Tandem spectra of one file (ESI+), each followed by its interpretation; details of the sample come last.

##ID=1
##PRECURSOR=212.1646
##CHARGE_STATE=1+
mz 79.0545 intensity 11 "C6H7+", mz 81.0701 intensity 41 "C6H9+", mz 83.0857 intensity 37 "C6H11+", mz 93.0700 intensity 38 "C7H9+", mz 95.0856 intensity 17 "C7H11+"
mz 97.0649 intensity 15 "C6H9O+", mz 100.0758 intensity 10 "C5H10NO+", mz 107.0856 intensity 29 "C8H11+", mz 109.1014 intensity 10 "C8H13+", mz 111.0806 intensity 14 "C7H11O+"
mz 114.0915 intensity 10 "C6H12NO+ loss of C6H10O", mz 121.1013 intensity 19 "C9H13+ loss of C3H9NO2", mz 133.1013 intensity 7 "C10H13+ loss of C2H9NO2", mz 135.1169 intensity 11 "C10H15+ loss of C2H7NO2", mz 149.1327 intensity 82 "C11H17+ loss of CH5NO2"
mz 159.1171 intensity 19 "C12H15+ loss of 2 H2O + NH3", mz 166.1592 intensity 96 "C11H20N+ loss of CH2O2", mz 167.1432 intensity 25 "C11H19O+ loss of CH3NO", mz 177.1276 intensity 9 "C12H17O+ loss of H2O + NH3", mz 184.1698 intensity 14 "C11H22NO+ loss of CO"
mz 194.1541 intensity 21 "C12H20NO+ loss of H2O", mz 212.1646 intensity 100 "C12H22NO2+ precursor"
Result: The ion is C12H22NO2+. It comes off at 6.7 min.

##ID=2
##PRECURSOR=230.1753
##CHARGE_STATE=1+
mz 81.0701 intensity 6 "C6H9+", mz 83.0857 intensity 7 "C6H11+", mz 93.0700 intensity 6 "C7H9+", mz 95.0856 intensity 3, mz 97.0650 intensity 3
mz 107.0856 intensity 5 "C8H11+", mz 109.1014 intensity 3, mz 111.0805 intensity 3, mz 121.1012 intensity 4 "C9H13+", mz 135.1169 intensity 2
mz 149.1327 intensity 21 "C11H17+ loss of CH7NO3", mz 159.1170 intensity 4, mz 166.1592 intensity 28 "C11H20N+ loss of CH2O2 + H2O", mz 167.1433 intensity 9 "C11H19O+ loss of CH5NO2", mz 177.1275 intensity 3
mz 184.1698 intensity 6 "C11H22NO+ loss of CH2O2", mz 194.1541 intensity 12 "C12H20NO+ loss of 2 H2O", mz 195.1381 intensity 3, mz 212.1647 intensity 100 "C12H22NO2+ loss of H2O", mz 213.1487 intensity 2
Result: C12H24NO3+; most likely C12H23NO3 as [M+H]+. No structure assigned. Likely class: Fatty Acyls. It comes off at 6.7 min.
Chance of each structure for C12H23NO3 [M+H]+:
  12-amino-12-oxododecanoic acid, NC(=O)CCCCCCCCCCC(=O)O (in silico) 21%
  none of these 79%

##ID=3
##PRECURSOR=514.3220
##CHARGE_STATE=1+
mz 81.0701 intensity 11 "C6H9+", mz 87.0442 intensity 8 "C4H7O2+", mz 89.0599 intensity 48 "C4H9O2+", mz 93.0701 intensity 5 "C7H9+", mz 95.0493 intensity 4 "C6H7O+"
mz 95.0856 intensity 4 "C7H11+", mz 99.0442 intensity 100 "C5H7O2+", mz 99.0805 intensity 12 "C6H11O+", mz 107.0856 intensity 5 "C8H11+", mz 109.0652 intensity 5 "C7H9O+"
mz 109.1013 intensity 4 "C8H13+", mz 117.0547 intensity 40 "C5H9O3+", mz 123.0806 intensity 4 "C8H11O+", mz 133.0861 intensity 31 "C6H13O3+", mz 133.1008 intensity 5 "C10H13+"
mz 143.1067 intensity 8 "C8H15O2+", mz 145.1016 intensity 4 "C11H13+", mz 161.0962 intensity 5 "C11H13O+", mz 177.1125 intensity 7 "C8H17O4+", mz 461.2276 intensity 5
mz 479.2439 intensity 5, mz 497.2973 intensity 8 "C23H45O11+ loss of NH3"
Result: C23H48NO11+; most likely C23H44O11 as [M+NH4]+. No structure assigned. It comes off at 6.7 min.

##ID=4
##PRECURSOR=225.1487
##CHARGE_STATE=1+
mz 81.0701 intensity 4 "C6H9+", mz 85.0650 intensity 5 "C5H9O+", mz 93.0699 intensity 3 "C7H9+", mz 95.0856 intensity 7 "C7H11+", mz 105.0700 intensity 4 "C8H9+"
mz 107.0856 intensity 7 "C8H11+", mz 109.0649 intensity 3 "C7H9O+", mz 109.1013 intensity 20 "C8H13+", mz 119.0857 intensity 6 "C9H11+", mz 121.1013 intensity 100 "C9H13+"
mz 123.0805 intensity 5 "C8H11O+", mz 123.1169 intensity 3, mz 147.1169 intensity 4 "C11H15+ loss of C2H6O3", mz 149.0963 intensity 10 "C10H13O+ loss of C3H8O2", mz 151.0755 intensity 4 "C9H11O2+ loss of C4H10O"
mz 161.1327 intensity 15 "C12H17+ loss of CH2O2 + H2O", mz 165.1277 intensity 3 "C11H17O+ loss of C2H4O2", mz 167.1069 intensity 3 "C10H15O2+ loss of C3H6O", mz 179.1432 intensity 9, mz 189.1275 intensity 4 "C13H17O+ loss of 2 H2O"
mz 207.1382 intensity 38 "C13H19O2+ loss of H2O", mz 225.1483 intensity 21 "C13H21O3+ precursor"
Result: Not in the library, but it fragments like 7-methylidene-10-oxo-4-propan-2-ylundec-5-enoic acid (C=C(C=CC(CCC(=O)O)C(C)C)CCC(C)=O) offset by -28.0313 = -C2H4. So [M+H]+ of C13H20O3. The formula is firmer than the structure. It comes off at 6.8 min.

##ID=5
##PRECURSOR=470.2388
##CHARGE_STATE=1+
mz 81.0702 intensity 40 "C6H9+", mz 89.0599 intensity 100 "C4H9O2+", mz 93.0699 intensity 30 "C7H9+", mz 97.0650 intensity 34 "C6H9O+", mz 99.0441 intensity 36 "C5H7O2+"
mz 107.0856 intensity 37 "C8H11+", mz 109.0648 intensity 33 "C7H9O+", mz 119.0856 intensity 30 "C9H11+", mz 121.1011 intensity 32 "C9H13+", mz 125.0599 intensity 33 "C7H9O2+"
mz 127.0754 intensity 62 "C7H11O2+", mz 133.0860 intensity 66 "C6H13O3+", mz 153.0547 intensity 46 "C8H9O3+", mz 171.0655 intensity 30 "C8H11O4+", mz 243.0848 intensity 43
mz 343.1544 intensity 31 "C20H23O5+", mz 371.1856 intensity 57 "C22H27O5+ loss of CH9NO4", mz 389.1997 intensity 50, mz 399.1782 intensity 37, mz 417.1913 intensity 79 "C23H29O7+ loss of 2 H2O + NH3"
mz 435.1594 intensity 37, mz 435.2092 intensity 73
Result: The ion is C23H36NO9+. It comes off at 6.8 min.

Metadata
Source given for the study: environmental samples
MS platform: Q Exactive
Study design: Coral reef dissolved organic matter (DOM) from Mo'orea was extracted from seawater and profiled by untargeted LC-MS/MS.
Setting: coral reef, Mo'orea
Method: Q Exactive LC-MS/MS, PPL extract
Material: seawater DOM (PPL extract)
Data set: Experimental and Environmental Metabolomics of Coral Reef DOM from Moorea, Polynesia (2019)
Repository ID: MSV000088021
